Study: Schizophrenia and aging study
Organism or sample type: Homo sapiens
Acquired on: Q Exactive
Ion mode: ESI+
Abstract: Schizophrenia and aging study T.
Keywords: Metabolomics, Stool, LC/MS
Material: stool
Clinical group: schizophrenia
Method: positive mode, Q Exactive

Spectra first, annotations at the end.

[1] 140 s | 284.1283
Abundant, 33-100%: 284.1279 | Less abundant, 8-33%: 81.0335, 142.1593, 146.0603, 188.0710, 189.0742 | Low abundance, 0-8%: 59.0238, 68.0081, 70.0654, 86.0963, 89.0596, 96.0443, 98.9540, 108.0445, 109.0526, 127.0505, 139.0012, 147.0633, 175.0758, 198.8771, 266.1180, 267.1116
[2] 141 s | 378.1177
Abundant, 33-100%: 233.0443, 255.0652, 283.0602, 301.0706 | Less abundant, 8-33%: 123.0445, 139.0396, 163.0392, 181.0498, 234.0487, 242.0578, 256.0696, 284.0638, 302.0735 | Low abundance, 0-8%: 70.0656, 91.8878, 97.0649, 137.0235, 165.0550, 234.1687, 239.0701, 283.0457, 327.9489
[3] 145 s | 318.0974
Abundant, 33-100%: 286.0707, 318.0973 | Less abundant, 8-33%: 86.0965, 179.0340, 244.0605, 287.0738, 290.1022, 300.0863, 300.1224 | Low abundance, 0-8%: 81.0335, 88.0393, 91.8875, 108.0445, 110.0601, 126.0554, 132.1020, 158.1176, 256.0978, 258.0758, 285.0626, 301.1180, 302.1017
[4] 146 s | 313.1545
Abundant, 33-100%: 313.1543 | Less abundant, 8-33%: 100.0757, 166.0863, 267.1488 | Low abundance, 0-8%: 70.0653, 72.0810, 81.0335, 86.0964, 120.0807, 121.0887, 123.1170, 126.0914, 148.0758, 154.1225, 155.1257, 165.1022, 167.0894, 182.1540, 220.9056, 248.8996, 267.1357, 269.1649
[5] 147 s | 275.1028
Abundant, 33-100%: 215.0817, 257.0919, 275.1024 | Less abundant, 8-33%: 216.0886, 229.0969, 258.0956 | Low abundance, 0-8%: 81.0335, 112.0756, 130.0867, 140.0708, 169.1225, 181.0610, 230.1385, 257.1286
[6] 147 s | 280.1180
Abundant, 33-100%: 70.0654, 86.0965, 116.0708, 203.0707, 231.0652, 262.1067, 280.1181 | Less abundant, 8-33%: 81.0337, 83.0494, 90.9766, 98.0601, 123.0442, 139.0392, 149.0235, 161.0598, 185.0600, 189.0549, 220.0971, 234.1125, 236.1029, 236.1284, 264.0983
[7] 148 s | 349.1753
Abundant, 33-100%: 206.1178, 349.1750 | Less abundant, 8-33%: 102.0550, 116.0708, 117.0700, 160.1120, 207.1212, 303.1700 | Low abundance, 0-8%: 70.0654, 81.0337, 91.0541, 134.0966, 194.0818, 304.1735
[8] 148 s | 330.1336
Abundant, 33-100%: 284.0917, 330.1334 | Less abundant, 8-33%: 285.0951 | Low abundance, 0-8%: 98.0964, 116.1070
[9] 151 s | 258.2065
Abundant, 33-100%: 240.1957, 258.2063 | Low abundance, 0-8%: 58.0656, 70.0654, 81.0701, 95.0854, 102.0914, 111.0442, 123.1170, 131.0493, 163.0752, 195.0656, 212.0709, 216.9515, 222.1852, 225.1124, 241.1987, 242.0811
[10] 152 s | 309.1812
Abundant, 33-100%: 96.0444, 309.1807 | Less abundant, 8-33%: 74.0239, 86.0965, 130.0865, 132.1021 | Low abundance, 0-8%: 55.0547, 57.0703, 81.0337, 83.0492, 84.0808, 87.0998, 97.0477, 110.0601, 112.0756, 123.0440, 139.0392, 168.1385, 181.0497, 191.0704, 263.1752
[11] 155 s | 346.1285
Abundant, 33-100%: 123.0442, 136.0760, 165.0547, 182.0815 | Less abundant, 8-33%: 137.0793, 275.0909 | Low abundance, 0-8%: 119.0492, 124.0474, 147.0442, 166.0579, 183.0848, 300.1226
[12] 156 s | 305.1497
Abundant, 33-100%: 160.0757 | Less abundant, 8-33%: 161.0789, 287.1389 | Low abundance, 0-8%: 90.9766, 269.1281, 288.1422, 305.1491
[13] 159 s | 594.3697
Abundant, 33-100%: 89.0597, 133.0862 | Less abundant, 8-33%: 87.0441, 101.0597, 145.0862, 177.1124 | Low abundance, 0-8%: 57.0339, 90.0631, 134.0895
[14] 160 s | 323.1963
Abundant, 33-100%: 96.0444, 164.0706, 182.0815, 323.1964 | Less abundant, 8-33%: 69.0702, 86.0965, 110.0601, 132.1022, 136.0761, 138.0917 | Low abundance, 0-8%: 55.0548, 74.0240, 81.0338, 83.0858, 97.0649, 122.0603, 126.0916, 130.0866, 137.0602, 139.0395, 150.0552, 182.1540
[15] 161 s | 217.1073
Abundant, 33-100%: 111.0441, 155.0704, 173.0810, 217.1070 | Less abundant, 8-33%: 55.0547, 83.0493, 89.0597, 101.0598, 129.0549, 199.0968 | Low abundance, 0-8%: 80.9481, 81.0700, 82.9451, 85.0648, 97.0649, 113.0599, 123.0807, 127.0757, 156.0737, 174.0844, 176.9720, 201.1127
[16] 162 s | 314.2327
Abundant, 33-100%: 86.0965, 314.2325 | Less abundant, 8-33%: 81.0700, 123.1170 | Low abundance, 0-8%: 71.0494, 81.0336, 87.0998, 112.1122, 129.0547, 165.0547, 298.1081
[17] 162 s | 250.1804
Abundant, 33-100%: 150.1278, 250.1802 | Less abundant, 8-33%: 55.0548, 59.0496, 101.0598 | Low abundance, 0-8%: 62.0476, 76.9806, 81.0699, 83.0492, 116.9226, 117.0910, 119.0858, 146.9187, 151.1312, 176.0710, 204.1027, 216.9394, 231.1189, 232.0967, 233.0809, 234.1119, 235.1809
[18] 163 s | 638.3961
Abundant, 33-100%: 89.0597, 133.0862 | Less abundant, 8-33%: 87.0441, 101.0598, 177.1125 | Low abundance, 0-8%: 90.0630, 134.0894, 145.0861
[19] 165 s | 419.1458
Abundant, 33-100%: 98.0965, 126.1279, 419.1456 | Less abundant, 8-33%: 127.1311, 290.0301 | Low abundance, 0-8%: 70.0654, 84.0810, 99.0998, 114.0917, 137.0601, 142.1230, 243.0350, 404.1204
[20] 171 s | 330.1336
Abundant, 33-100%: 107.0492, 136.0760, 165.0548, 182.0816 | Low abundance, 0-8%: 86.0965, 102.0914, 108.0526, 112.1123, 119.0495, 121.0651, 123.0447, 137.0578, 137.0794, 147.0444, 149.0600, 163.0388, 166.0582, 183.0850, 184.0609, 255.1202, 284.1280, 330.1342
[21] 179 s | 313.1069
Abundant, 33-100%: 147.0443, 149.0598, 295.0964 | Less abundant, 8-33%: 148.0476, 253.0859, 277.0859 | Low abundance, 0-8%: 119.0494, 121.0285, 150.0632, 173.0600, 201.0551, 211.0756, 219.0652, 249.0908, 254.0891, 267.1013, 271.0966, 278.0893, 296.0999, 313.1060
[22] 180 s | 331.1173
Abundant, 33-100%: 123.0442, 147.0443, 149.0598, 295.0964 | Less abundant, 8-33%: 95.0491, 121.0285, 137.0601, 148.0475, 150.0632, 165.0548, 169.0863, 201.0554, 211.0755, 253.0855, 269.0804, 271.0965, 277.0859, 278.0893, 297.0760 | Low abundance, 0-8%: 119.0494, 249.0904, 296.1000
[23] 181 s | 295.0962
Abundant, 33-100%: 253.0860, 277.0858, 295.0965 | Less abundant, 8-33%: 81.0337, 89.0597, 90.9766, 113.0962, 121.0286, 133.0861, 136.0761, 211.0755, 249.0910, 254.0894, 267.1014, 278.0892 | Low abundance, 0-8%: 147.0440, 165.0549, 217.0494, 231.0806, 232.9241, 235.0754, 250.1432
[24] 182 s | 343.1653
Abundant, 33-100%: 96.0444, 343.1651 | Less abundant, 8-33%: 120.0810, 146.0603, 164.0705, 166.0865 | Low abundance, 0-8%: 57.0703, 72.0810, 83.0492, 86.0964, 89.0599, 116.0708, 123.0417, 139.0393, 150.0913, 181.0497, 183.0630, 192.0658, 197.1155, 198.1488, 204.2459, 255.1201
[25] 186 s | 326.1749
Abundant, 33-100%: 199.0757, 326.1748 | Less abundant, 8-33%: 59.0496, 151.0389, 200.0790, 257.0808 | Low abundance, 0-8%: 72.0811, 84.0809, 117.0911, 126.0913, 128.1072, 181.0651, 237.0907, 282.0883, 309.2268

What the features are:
1 (284.1283): Ion C17H18NO3+, likely [M+H]+ of C17H17NO3; structure open.
2 (378.1177): Ion C18H20NO8+, likely [M+NH4]+ of C18H16O8; structure open.
3 (318.0974): Ion C16H16NO6+, likely [M+H]+ of C16H15NO6; structure open.
4 (313.1545): Ion C18H21N2O3+, likely [M+H]+ of C18H20N2O3; structure open.
Possible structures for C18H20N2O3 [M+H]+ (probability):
- CC(C)(C(=O)NC(Cc1ccccc1)C(=O)O)c1cccnc1 (in silico), p=8%
- Phe-Phe, NC(Cc1ccccc1)C(=O)NC(Cc1ccccc1)C(=O)O, p=6%
- something else, p=86%
5 (275.1028): Assigned ions: 257.0919 C14H13N2O3+, 229.0969 C13H13N2O2+, 215.0817 C12H11N2O2+, 140.0708 C7H10NO2+, 112.0756 C6H10NO+, 81.0335 C5H5O+. Ion C14H15N2O4+, likely [M+H]+ of C14H14N2O4; structure open.
6 (280.1180): The ion is C14H18NO5+.
7 (349.1753): C18H24N2O5, seen as [M+H]+. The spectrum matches Enalaprilat, CC(NC(CCc1ccccc1)C(=O)O)C(=O)N1CCCC1C(=O)O (MSI level 2). Class: Organic acids and derivatives / Carboxylic acids and derivatives.
8 (330.1336): Ion C18H20NO5+, likely [M+H]+ of C18H19NO5; structure open.
9 (258.2065): Main product ions: 240.1957 C14H26NO2+, 222.1852 C14H24NO+. Ion C14H28NO3+, likely [M+H]+ of C14H27NO3; structure open.
Possible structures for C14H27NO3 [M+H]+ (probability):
- CC1NC(CCCCCCCC(=O)O)CCC1O, p=21%
- something else, p=79%
10 (309.1812): Best ion formula, uncertain: C16H25N2O4+. Class: Carboxylic acids and derivatives.
11 (346.1285): Assigned ions: 182.0815 C9H12NO3+, 136.0760 C8H10NO+. Level 3: related to the [M+H]+ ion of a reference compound, O=C(CCc1ccccc1)NC(Cc1ccc(O)cc1)C(=O)O, with +O2 (+31.9898 Da). Ion C18H20NO6+, neutral C18H19NO6. Most simply two more oxygens, position undetermined. The link is tentative.
12 (305.1497): Ion C16H21N2O4+, likely [M+H]+ of C16H20N2O4; structure open.
Possible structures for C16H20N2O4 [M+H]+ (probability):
- O=C(O)CCCCC(=O)NCCc1c[nH]c2ccc(O)cc12 (in silico), p=20%
- something else, p=80%
13 (594.3697): Ion C25H56NO14+, likely [M+NH4]+ of C25H52O14; structure open.
Possible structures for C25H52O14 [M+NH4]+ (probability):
- OCCOCCOCCOCCOCCOCCOCC(O)COCCOCCOCCOCCOCCO (in silico), p=7%
- OCCOCCOCCOCCOCCOCCOCCOCCOCCOCCOCCOCC(O)CO (in silico), p=5%
- COC(O)COCCOCCOCCOCCOCCOCCOCCOCCOCCOCCOCCO, p=4%
- OCCOCCOCCOCCOCCOCCOCCOCC(O)COCCOCCOCCOCCO (in silico), p=3%
- something else, p=81%
14 (323.1963): Peaks explained: 182.0815 C9H12NO3+, 164.0706 C9H10NO2+, 136.0761 C8H10NO+, 96.0444 C5H6NO+, 86.0965 C5H12N+, 69.0702 C5H9+. Best formula C17H26N2O4 as [M+H]+; not identified further.
15 (217.1073): Assigned ions: 173.0810 C8H13O4+, 155.0704 C8H11O3+. The ion is C10H17O5+.
16 (314.2327): Assigned ions: 123.1170 C9H15+, 86.0965 C5H12N+, 81.0700 C6H9+. The ion is C17H32NO4+.
17 (250.1804): Assigned ions: 150.1278 C10H16N+, 117.0910 C6H13O2+, 101.0598 C5H9O2+, 83.0492 C5H7O+, 59.0496 C3H7O+, 55.0548 C4H7+. The ion is C15H24NO2+.
18 (638.3961): Peaks explained: 177.1125 C8H17O4+, 145.0861 C7H13O3+, 133.0862 C6H13O3+, 101.0598 C5H9O2+, 89.0597 C4H9O2+, 87.0441 C4H7O2+. Ion C27H60NO15+, likely [M+NH4]+ of C27H56O15; structure open. Class: Glycerolipids.
Possible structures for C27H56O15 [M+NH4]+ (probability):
- OCCOCCOCCOCCOCCOCCOCCOCCOCCOCCOCCOCOCCOCCO, p=11%
- OCCOCCOCCOCCOCCOCCOCC(O)COCCOCCOCCOCCOCCOCCO (in silico), p=10%
- something else, p=79%
19 (419.1458): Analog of mesoridazine (CN1CCCCC1CCN1c2ccccc2Sc2ccc([S+](C)[O-])cc21); mass difference +31.9898, +O2. Likely C21H26N2O3S2, observed as [M+H]+. Treat the relationship as a lead only.
20 (330.1336): Assigned ions: 182.0816 C9H12NO3+, 136.0760 C8H10NO+. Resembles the [M+H]+ spectrum of a known compound (O=C(CCc1ccccc1)NC(Cc1ccc(O)cc1)C(=O)O, m/z 314.1387); the precursor differs by +O. Ion C18H20NO5+, neutral C18H19NO5. The link is tentative.
21 (313.1069): Assigned ions: 295.0964 C18H15O4+, 277.0859 C18H13O3+, 253.0859 C16H13O3+, 211.0756 C14H11O2+, 149.0598 C9H9O2+, 147.0443 C9H7O2+. The ion is C18H17O5+.
22 (331.1173): Ion C18H19O6+, likely [M+H]+ of C18H18O6; structure open.
23 (295.0962): Fragment formulas: 277.0858 C18H13O3+, 267.1014 C17H15O3+, 253.0860 C16H13O3+, 249.0910 C17H13O2+, 211.0755 C14H11O2+, 121.0286 C7H5O2+. The ion is C18H15O4+.
24 (343.1653): Ion C19H23N2O4+, likely [M+H]+ of C19H22N2O4; structure open. Class: Carboxylic acids and derivatives.
25 (326.1749): Assigned ions: 199.0757 C13H11O2+, 151.0389 C8H7O3+, 128.1072 C7H14NO+, 59.0496 C3H7O+. The ion is C20H24NO3+. Class: Benzene and substituted derivatives.
